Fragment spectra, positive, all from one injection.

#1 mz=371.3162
strong (>30%): 71.0863 [C5H11+] 101.0602 [C5H9O2+] 111.0444 [C6H7O2+] 129.0549 [C6H9O3+] 147.0652 [C6H11O4+]
medium (5-30%): 55.0551 [C4H7+] 57.0708 [C4H9+ (piece *CCCC)] 83.0498 [C5H7O+] 130.0582 148.0685
weak (<5%): 102.0635 112.0478
Assignment: Neutral formula C22H42O4 ([M+H]+); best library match Di(2-ethylhexyl) adipate, SMILES CCCCC(CC)COC(=O)CCCCC(=O)OCC(CC)CCCC. No standard was run, so an isomer is possible. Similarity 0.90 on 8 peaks. Retention time: 12.9 min.

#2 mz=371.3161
strong (>30%): 71.0863 [C5H11+] 101.0602 [C5H9O2+] 111.0444 [C6H7O2+] 129.0549 [C6H9O3+] 147.0652 [C6H11O4+]
medium (5-30%): 57.0707 [C4H9+ (piece *CCCC)] 83.0497 [C5H7O+] 130.0581 148.0685
weak (<5%): 55.0551 [C4H7+] 102.0635 112.0477
Assignment: [M+H]+, C22H42O4, CCCCC(CC)COC(=O)CCCCC(=O)OCC(CC)CCCC, Di(2-ethylhexyl) adipate [level 2]. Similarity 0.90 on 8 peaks. Retention time: 12.9 min.

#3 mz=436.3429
strong (>30%): 149.0235 [C8H5O3+] 393.2974
medium (5-30%): 57.0707 [C4H9+] 71.0864 [C5H11+] 150.0270 167.0341 [C8H7O4+] 255.2322 [C16H31O2+] 281.1718 357.2616 394.3011
weak (<5%): 74.0973 256.2347
Assignment: Likely formula C26H42O4 ([M+NH4]+, ion C26H46NO4+). Confidence 0.97. Retention time: 13.0 min.
Structure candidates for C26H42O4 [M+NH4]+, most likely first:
  Dinonyl phthalate, CCCCCCCCCOC(=O)c1ccccc1C(=O)OCCCCCCCCC (10%)
  other (90%)

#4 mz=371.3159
strong (>30%): 71.0863 [C5H11+] 101.0602 [C5H9O2+] 111.0445 [C6H7O2+] 129.0549 [C6H9O3+] 147.0653 [C6H11O4+]
medium (5-30%): 57.0708 [C4H9+ (piece *CCCC)] 83.0498 [C5H7O+] 130.0582 148.0686
weak (<5%): 55.0551 [C4H7+] 102.0635 112.0478
Assignment: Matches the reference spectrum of Di(2-ethylhexyl) adipate. Formula C22H42O4, ion [M+H]+, structure C(CC)(CCCC)COC(=O)CCCCC(=O)OCC(CC)CCCC. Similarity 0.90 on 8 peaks. Retention time: 13.1 min.

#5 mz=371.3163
strong (>30%): 71.0864 [C5H11+] 101.0602 [C5H9O2+] 111.0445 [C6H7O2+] 129.0549 [C6H9O3+] 147.0652 [C6H11O4+]
medium (5-30%): 57.0708 [C4H9+ (piece *CCCC)] 83.0498 [C5H7O+] 130.0581 148.0686
weak (<5%): 55.0551 [C4H7+] 72.0897 102.0635 112.0478
Assignment: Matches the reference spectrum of Di(2-ethylhexyl) adipate. Formula C22H42O4, ion [M+H]+, structure CCCCC(CC)COC(=O)CCCCC(=O)OCC(CC)CCCC. Stereochemistry is not determined. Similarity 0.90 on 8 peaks. Retention time: 13.0 min.

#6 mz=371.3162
strong (>30%): 71.0863 [C5H11+] 101.0602 [C5H9O2+] 111.0444 [C6H7O2+] 129.0548 [C6H9O3+] 147.0652 [C6H11O4+]
medium (5-30%): 55.0551 [C4H7+] 57.0707 [C4H9+ (piece *CCCC)] 83.0498 [C5H7O+] 130.0581 148.0685
weak (<5%): 72.0896 102.0634 112.0477
Assignment: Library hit: Di(2-ethylhexyl) adipate; C22H42O4; [M+H]+; CCCCC(CC)COC(=O)CCCCC(=O)OCC(CC)CCCC. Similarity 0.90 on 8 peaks. Retention time: 12.8 min.

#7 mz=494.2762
strong (>30%): 85.0654 [C5H9O+] 163.0754 [C10H11O2+] 180.1019 [C10H14NO2+] 181.0859 [C10H13O3+] 192.1020 [C11H14NO2+]
medium (5-30%): 67.0548 [C5H7+] 81.0705 [C6H9+] 86.0242 [C3H4NO2+] 86.0607 [C4H8NO+] 93.0704 [C7H9+] 95.0861 [C7H11+] 104.1077 [C5H14NO+] 107.0859 [C8H11+] 109.0650 [C7H9O+] 109.1016 [C8H13+] 111.0809 [C7H11O+] 119.0858 [C9H11+] 121.1014 [C9H13+] 123.0807 [C8H11O+] 135.0805 [C9H11O+] 137.0963 [C9H13O+] 139.0755 [C8H11O2+] 147.1169 [C11H15+] 152.1067 [C9H14NO+] 153.0912 [C9H13O2+] 162.0913 [C10H12NO+] 165.0914 [C10H13O2+] 181.1047 193.1053 198.1119 210.1124 [C11H16NO3+] 252.1593 [C14H22NO3+] 266.1753 [C15H24NO3+] 414.2278 [C24H32NO5+] 446.2541 [C25H36NO6+] 476.2642 [C26H38NO7+]
Assignment: Tentative composition C26H40NO8+. Confidence 0.83. Retention time: 12.8 min.

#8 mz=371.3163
strong (>30%): 71.0863 [C5H11+] 101.0602 [C5H9O2+] 111.0445 [C6H7O2+] 129.0549 [C6H9O3+] 147.0653 [C6H11O4+]
medium (5-30%): 55.0551 [C4H7+] 57.0708 [C4H9+ (piece *CCCC)] 83.0498 [C5H7O+] 130.0582 148.0686
weak (<5%): 102.0635 112.0478
Assignment: [M+H]+, C22H42O4, CCCCC(CC)COC(=O)CCCCC(=O)OCC(CC)CCCC, Di(2-ethylhexyl) adipate [level 2]. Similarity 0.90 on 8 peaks. Retention time: 12.6 min.

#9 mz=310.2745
strong (>30%): 81.0706 [C6H9+] 86.0607 [C4H8NO+] 95.0862 [C7H11+]
medium (5-30%): 55.0552 [C4H7+] 56.0504 [C3H6N+] 57.0707 [C4H9+] 60.0453 [C2H6NO+] 67.0550 [C5H7+] 69.0707 [C5H9+] 71.0863 [C5H11+] 72.0815 [C4H10N+] 74.0972 [C4H12N+] 79.0549 [C6H7+] 80.0501 [C5H6N+] 82.0738 83.0862 [C6H11+] 91.0547 [C7H7+] 93.0705 [C7H9+] 94.0657 [C6H8N+] 97.1018 [C7H13+] 105.0704 [C8H9+] 107.0861 [C8H11+] 109.1017 [C8H13+] 112.0760 [C6H10NO+] 119.0860 [C9H11+] 121.1015 [C9H13+] 123.1171 [C9H15+] 131.0860 [C10H11+] 133.1016 [C10H13+] 135.1170 [C10H15+] 145.1014 [C11H13+] 159.1168 [C12H15+] 179.1793 [C13H23+] 270.2789 292.2628 296.3307
Assignment: Ion formula C19H36NO2+; adduct and structure open. Confidence 1.00. Retention time: 13.0 min.

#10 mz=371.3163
strong (>30%): 71.0863 [C5H11+] 101.0602 [C5H9O2+] 111.0445 [C6H7O2+] 129.0549 [C6H9O3+] 147.0653 [C6H11O4+]
medium (5-30%): 55.0551 [C4H7+] 57.0708 [C4H9+ (piece *CCCC)] 83.0498 [C5H7O+] 130.0582 148.0686
weak (<5%): 72.0896 102.0635 112.0478
Assignment: Putatively Di(2-ethylhexyl) adipate (C22H42O4, [M+H]+): CCCCC(CC)COC(=O)CCCCC(=O)OCC(CC)CCCC A positional isomer or stereoisomer could give the same spectrum. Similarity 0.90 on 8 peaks. Retention time: 13.0 min.

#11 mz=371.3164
strong (>30%): 71.0863 [C5H11+] 101.0602 [C5H9O2+] 111.0444 [C6H7O2+] 129.0549 [C6H9O3+] 147.0652 [C6H11O4+]
medium (5-30%): 55.0551 [C4H7+] 57.0707 [C4H9+ (piece *CCCC)] 83.0498 [C5H7O+] 130.0581 148.0686
weak (<5%): 72.0896 102.0635 112.0478
Assignment: [M+H]+ of Di(2-ethylhexyl) adipate (C22H42O4); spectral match. CCCCC(CC)COC(=O)CCCCC(=O)OCC(CC)CCCC Isomers are not excluded. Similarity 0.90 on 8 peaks. Retention time: 13.1 min.

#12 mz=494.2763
strong (>30%): 85.0654 [C5H9O+] 86.0609 [C4H8NO+] 180.1018 [C10H14NO2+] 181.0858 [C10H13O3+] 192.1021 [C11H14NO2+]
medium (5-30%): 67.0550 [C5H7+] 74.0971 [C4H12N+] 81.0705 [C6H9+] 95.0862 [C7H11+] 104.1074 [C5H14NO+] 107.0859 [C8H11+] 109.1015 [C8H13+] 111.0808 [C7H11O+] 121.1013 [C9H13+] 123.0805 [C8H11O+] 125.0963 [C8H13O+] 133.1013 [C10H13+] 135.0806 [C9H11O+] 139.0755 [C8H11O2+] 145.1011 [C11H13+] 147.1169 [C11H15+] 152.1069 [C9H14NO+] 153.0902 159.1169 [C12H15+] 162.0914 [C10H12NO+] 163.0754 [C10H11O2+] 165.0908 [C10H13O2+] 175.1115 [C12H15O+] 181.1048 193.1067 198.1125 [C10H16NO3+] 217.1221 [C14H17O2+] 266.1747 414.2275 [C24H32NO5+] 446.2544 [C25H36NO6+] 476.2642 [C26H38NO7+]
Assignment: Tentative composition C26H40NO8+. Confidence 0.83. Retention time: 12.9 min.

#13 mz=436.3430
strong (>30%): 149.0235 [C8H5O3+] 393.2973
medium (5-30%): 57.0708 [C4H9+] 71.0863 [C5H11+] 150.0267 255.2319 [C16H31O2+] 281.1720 357.2596 394.3005
weak (<5%): 74.0972 89.0604 92.0444 167.0340 395.2976
Assignment: Likely formula C26H42O4 ([M+NH4]+, ion C26H46NO4+). Likely class: Benzene and substituted derivatives. Confidence 0.97. Retention time: 12.7 min.
Structure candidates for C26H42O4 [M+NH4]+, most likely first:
  Dinonyl phthalate, CCCCCCCCCOC(=O)c1ccccc1C(=O)OCCCCCCCCC (10%)
  other (90%)

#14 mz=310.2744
strong (>30%): 57.0708 [C4H9+] 74.0971 81.0706 [C6H9+] 86.0608 95.0860 [C7H11+] 109.1016 [C8H13+] 270.2791
medium (5-30%): 59.0500 [C3H7O+] 60.0454 67.0549 [C5H7+] 69.0707 [C5H9+] 71.0864 [C5H11+] 73.0291 [C3H5O2+] 80.0501 83.0861 [C6H11+] 85.1017 [C6H13+] 89.0605 93.0705 [C7H9+] 97.0653 [C6H9O+] 97.1018 [C7H13+] 98.9848 107.0859 [C8H11+] 121.1014 [C9H13+] 123.1171 [C9H15+] 131.0860 [C10H11+] 133.1015 [C10H13+] 135.1171 [C10H15+] 145.1013 [C11H13+] 148.0870 149.0235 159.1177 [C12H15+] 271.2816 292.2622
weak (<5%): 105.0703 [C8H9+] 111.0812 [C7H11O+] 119.0862 [C9H11+]
Assignment: Ion formula C19H36NO2+; adduct and structure open. Confidence 0.99. Retention time: 13.0 min.

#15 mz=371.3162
strong (>30%): 71.0863 [C5H11+] 101.0602 [C5H9O2+] 111.0445 [C6H7O2+] 129.0549 [C6H9O3+] 147.0652 [C6H11O4+]
medium (5-30%): 55.0551 [C4H7+] 57.0708 [C4H9+ (piece *CCCC)] 83.0498 [C5H7O+] 130.0582 148.0686
weak (<5%): 102.0635 112.0478
Assignment: [M+H]+, C22H42O4, CCCCC(CC)COC(=O)CCCCC(=O)OCC(CC)CCCC, Di(2-ethylhexyl) adipate [level 2] Stereochemistry is not determined. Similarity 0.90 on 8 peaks. Retention time: 12.8 min.

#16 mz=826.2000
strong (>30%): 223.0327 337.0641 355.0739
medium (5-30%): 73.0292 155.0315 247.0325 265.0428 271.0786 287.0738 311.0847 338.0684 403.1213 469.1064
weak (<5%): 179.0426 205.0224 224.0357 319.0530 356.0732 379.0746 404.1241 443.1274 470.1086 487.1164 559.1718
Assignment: Unknown. Retention time: 13.0 min.

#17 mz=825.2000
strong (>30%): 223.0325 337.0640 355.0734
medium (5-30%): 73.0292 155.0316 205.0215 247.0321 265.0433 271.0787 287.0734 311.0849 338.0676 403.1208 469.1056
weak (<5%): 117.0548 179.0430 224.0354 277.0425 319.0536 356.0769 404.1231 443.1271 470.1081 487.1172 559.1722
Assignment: Unassigned. Retention time: 13.0 min.

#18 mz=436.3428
strong (>30%): 149.0234 [C8H5O3+] 393.2974
medium (5-30%): 57.0707 [C4H9+] 71.0863 [C5H11+] 150.0272 167.0337 [C8H7O4+] 255.2315 281.1714 357.2602 394.3000
Assignment: Likely formula C26H42O4 ([M+NH4]+, ion C26H46NO4+). Confidence 0.97. Retention time: 12.8 min.
Structure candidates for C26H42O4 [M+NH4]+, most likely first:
  Dinonyl phthalate, CCCCCCCCCOC(=O)c1ccccc1C(=O)OCCCCCCCCC (10%)
  other (90%)

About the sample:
Organism or sample type: Theonella swinhoei
Instrument: Q Exactive
Material: whole sponge
Strain: yellow chemotype
Study: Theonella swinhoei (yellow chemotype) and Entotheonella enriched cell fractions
